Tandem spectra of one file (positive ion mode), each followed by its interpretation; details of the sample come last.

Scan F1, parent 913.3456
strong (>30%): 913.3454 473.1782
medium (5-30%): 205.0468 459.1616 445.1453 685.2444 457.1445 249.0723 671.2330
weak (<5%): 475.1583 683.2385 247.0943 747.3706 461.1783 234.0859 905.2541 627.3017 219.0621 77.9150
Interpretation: No confident match or formula. Retention 318 s.

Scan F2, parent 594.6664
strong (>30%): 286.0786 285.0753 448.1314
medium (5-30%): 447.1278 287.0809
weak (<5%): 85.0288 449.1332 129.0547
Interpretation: Unknown. Retention 319 s.

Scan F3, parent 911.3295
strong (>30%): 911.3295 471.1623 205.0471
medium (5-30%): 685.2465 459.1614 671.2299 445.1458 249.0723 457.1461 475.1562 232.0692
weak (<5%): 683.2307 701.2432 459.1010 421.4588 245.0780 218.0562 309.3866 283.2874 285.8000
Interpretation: No annotation. Retention 320 s.

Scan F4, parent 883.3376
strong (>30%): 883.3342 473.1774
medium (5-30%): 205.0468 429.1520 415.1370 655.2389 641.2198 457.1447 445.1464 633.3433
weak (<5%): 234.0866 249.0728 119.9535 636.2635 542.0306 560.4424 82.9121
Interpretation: No annotation. Retention 320 s.

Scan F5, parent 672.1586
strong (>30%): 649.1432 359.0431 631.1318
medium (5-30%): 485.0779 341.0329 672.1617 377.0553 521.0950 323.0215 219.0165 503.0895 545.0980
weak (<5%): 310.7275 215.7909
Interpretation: No confident match or formula. Retention 320 s.

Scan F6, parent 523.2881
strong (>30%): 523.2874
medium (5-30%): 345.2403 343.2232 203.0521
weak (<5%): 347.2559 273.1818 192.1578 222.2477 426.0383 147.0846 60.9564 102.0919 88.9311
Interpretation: Ion C26H44NaO9+, likely [M+Na]+ of C26H44O9; structure open. Retention 321 s.
Peak formulas, by exact mass: 203.0521: C6H12NaO6+; 273.1818: C16H26NaO2+; 343.2232: C20H32NaO3+ (loss of C6H12O6); 345.2403: C20H34NaO3+ (loss of C6H10O6); 347.2559: C20H36NaO3+ (loss of C6H8O6); 523.2874: precursor

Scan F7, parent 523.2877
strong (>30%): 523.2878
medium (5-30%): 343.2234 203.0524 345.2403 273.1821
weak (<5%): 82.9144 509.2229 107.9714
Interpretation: Ion C26H44NaO9+, likely [M+Na]+ of C26H44O9; structure open. Retention 323 s.
Peak formulas, by exact mass: 203.0524: C6H12NaO6+; 273.1821: C16H26NaO2+; 343.2234: C20H32NaO3+ (loss of C6H12O6); 345.2403: C20H34NaO3+ (loss of C6H10O6); 523.2878: precursor

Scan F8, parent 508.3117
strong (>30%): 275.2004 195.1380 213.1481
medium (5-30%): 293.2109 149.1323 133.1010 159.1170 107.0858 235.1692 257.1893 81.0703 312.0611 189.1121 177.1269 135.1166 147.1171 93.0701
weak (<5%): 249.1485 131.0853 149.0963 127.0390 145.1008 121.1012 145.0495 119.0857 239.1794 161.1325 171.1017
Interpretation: Ion C24H46NO10+, likely [M+NH4]+ of C24H42O10; structure open. Likely class: Fatty Acyls. Retention 324 s.
Peak formulas, by exact mass: 81.0703: C6H9+; 93.0701: C7H9+; 107.0858: C8H11+; 131.0853: C10H11+; 133.1010: C10H13+; 135.1166: C10H15+; 147.1171: C11H15+; 149.0963: C10H13O+; 149.1323: C11H17+; 159.1170: C12H15+; 177.1269: C12H17O+; 189.1121: C9H17O4+; 195.1380: C12H19O2+; 213.1481: C12H21O3+; 235.1692: C15H23O2+; 249.1485: C15H21O3+; 257.1893: C18H25O+; 275.2004: C18H27O2+

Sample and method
Organism: Pycnanthemum tenuifolium
Instrument: Orbitrap Fusion
Material: stem
Setting: botanical garden, adult live plants
Data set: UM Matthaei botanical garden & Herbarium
Tags: Plant peptides
Repository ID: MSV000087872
